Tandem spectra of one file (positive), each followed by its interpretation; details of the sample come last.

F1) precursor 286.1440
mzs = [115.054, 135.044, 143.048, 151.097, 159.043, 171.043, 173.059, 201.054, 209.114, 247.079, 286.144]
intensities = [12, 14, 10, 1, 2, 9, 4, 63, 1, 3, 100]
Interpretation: Neutral formula C17H19NO3 ([M+H]+); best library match Piperine, SMILES O=C(C=CC=Cc1ccc2c(c1)OCO2)N1CCCCC1. Eluted at 0.6 min.
Fragment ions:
115.054 C9H7+
135.044 C8H7O2+
143.048 C10H7O+
171.043 C11H7O2+
173.059 C11H9O2+ (piece *C=CC=Cc1ccc2c(c1)OCO2)
201.054 C12H9O3+ (piece *C(=O)C=CC=Cc1ccc2c(c1)OCO2)
286.144 precursor

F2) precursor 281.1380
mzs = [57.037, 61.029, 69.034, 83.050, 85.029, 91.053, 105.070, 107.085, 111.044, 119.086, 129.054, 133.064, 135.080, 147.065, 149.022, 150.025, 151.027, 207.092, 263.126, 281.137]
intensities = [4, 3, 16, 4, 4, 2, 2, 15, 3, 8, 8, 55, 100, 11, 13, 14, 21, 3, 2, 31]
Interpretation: Composition C15H21O5+; not identified further. (p = 0.99). Eluted at 0.7 min.
Fragment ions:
69.034 C4H5O+
85.029 C4H5O2+
107.085 C8H11+
119.086 C9H11+
129.054 C6H9O3+
133.064 C9H9O+
135.080 C9H11O+
147.065 C6H11O4+
281.137 precursor

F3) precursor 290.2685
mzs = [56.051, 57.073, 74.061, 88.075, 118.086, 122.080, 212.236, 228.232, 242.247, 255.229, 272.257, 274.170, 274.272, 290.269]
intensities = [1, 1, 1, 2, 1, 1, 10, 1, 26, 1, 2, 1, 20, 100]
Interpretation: Composition C16H36NO3+; not identified further. (p = 0.95). Eluted at 0.8 min.
Fragment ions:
88.075 C4H10NO+
118.086 C5H12NO2+
212.236 C14H30N+ (C2H6O3 lost)
242.247 C15H32NO+ (CH4O2 lost)
272.257 C16H34NO2+ (H2O lost)
290.269 precursor
Ranked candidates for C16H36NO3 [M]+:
20% dodecyl-hydroxy-bis(2-hydroxyethyl)azanium, CCCCCCCCCCCC[N+](O)(CCO)CCO
80% other

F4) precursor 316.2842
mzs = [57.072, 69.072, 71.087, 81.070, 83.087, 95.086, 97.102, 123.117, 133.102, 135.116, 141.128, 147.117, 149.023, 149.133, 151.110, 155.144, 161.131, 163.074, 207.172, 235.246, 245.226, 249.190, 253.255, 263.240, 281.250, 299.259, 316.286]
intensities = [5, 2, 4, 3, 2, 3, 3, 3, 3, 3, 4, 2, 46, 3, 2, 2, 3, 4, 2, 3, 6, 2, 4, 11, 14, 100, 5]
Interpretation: C18H38NO3+; most likely C18H34O3 as [M+NH4]+. No structure assigned. (p = 0.96). Eluted at 1.0 min.
Fragment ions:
141.128 C9H17O+
245.226 C18H29+ (H9NO3 lost)
299.259 C18H35O3+ (NH3 lost)
316.286 precursor
Ranked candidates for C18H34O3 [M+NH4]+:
11% 10-Oxooctadecanoic acid, CCCCCCCCC(=O)CCCCCCCCC(=O)O
11% FA 18:1+1O, CCCCCCCCC1OC1CCCCCCCC(=O)O
10% 9-Oxooctadecanoic acid, CCCCCCCCCC(=O)CCCCCCCC(=O)O
4% 12-Oxooctadecanoic acid, CCCCCCC(=O)CCCCCCCCCCC(=O)O
4% 11-Oxooctadecanoic acid, CCCCCCCC(=O)CCCCCCCCCC(=O)O
60% other

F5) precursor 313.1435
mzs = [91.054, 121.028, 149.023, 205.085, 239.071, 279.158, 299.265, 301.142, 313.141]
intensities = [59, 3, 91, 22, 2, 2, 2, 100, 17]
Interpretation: Composition C19H21O4+; not identified further. (p = 1.00). Eluted at 1.1 min.
Fragment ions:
91.054 C7H7+
149.023 C8H5O3+
205.085 C12H13O3+
313.141 precursor

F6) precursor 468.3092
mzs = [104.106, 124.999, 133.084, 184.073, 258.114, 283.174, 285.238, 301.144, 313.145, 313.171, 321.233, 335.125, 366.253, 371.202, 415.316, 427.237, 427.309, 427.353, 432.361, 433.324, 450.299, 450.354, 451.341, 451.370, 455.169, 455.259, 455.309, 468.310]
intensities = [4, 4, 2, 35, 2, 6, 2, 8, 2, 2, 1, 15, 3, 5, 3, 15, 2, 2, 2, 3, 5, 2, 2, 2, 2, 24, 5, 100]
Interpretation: LPC 14:0, C22H46NO7P, [M+H]+; lysophosphatidylcholine by its class-specific fragments. Eluted at 1.1 min.
Fragment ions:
104.106 C5H14NO+
124.999 C2H6O4P+
184.073 C5H15NO4P+
450.299 C22H45NO6P+ (H2O lost)
468.310 precursor

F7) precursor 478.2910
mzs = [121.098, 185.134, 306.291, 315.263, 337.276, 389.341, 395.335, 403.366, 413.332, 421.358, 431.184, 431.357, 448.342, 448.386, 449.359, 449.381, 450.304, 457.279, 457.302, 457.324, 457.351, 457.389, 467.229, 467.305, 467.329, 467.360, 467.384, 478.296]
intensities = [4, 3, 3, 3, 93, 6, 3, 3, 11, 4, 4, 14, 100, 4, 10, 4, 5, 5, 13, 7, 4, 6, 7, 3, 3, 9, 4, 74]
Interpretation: [M+H]+ of LPE 18:2, C23H44NO7P (rule-based lipid annotation). Eluted at 1.2 min.

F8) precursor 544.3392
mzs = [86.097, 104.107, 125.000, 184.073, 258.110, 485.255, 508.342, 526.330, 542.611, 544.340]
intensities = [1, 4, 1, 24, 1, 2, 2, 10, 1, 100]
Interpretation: [M+H]+ of LPC 20:4, C28H50NO7P (rule-based lipid annotation). Double-bond position and branching are not determined. Eluted at 1.4 min.
Fragment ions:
104.107 C5H14NO+
125.000 C2H6O4P+
184.073 C5H15NO4P+
526.330 C28H49NO6P+ (H2O lost)
544.340 precursor

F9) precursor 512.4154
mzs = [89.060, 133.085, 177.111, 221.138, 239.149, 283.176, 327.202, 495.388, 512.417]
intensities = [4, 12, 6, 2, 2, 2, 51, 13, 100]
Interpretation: C26H58NO8+; most likely C26H54O8 as [M+NH4]+. No structure assigned. (p = 0.97). Eluted at 1.6 min.
Fragment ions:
89.060 C4H9O2+
133.085 C6H13O3+
177.111 C8H17O4+
283.176 C12H27O7+
327.202 C14H31O8+
495.388 C26H55O8+ (NH3 lost)
512.417 precursor
Ranked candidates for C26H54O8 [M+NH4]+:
18% Dodecylheptaglycol, CCCCCCCCCCCCOCCOCCOCCOCCOCCOCCOCCO
7% CCCCCCCCCCC(C)OCCOCCOCCOCCOCCOCCOCCO (in silico)
6% CCCCCCCC(CCCC)OCCOCCOCCOCCOCCOCCOCCO
69% other

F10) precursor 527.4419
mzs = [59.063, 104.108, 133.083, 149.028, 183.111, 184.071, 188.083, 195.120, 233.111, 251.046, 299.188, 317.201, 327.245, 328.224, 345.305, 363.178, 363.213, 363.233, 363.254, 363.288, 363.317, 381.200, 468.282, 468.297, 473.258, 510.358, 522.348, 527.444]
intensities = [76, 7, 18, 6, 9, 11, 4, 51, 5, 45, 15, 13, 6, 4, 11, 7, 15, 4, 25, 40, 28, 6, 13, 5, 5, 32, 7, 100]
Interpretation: Not annotated. Eluted at 1.7 min.

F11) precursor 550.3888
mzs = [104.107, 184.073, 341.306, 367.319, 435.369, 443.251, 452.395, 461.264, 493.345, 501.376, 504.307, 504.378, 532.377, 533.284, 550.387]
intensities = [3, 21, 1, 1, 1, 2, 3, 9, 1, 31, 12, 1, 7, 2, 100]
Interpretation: Lipid: LPC 20:1 (C28H56NO7P, [M+H]+). Eluted at 2.5 min.
Fragment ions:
104.107 C5H14NO+
184.073 C5H15NO4P+
341.306 C21H41O3+
532.377 C28H55NO6P+ (H2O lost)
550.387 precursor

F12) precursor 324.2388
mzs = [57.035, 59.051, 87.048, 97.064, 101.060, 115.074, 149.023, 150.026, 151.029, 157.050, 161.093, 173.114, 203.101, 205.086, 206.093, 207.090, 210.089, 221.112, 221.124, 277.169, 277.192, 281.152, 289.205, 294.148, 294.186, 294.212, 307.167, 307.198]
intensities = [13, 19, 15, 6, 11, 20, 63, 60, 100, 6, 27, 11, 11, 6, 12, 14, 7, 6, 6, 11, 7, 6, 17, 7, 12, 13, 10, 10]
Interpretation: No confident match or formula. Eluted at 3.0 min.

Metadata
Method: QTOF positive mode
Run type: pooled QC
Data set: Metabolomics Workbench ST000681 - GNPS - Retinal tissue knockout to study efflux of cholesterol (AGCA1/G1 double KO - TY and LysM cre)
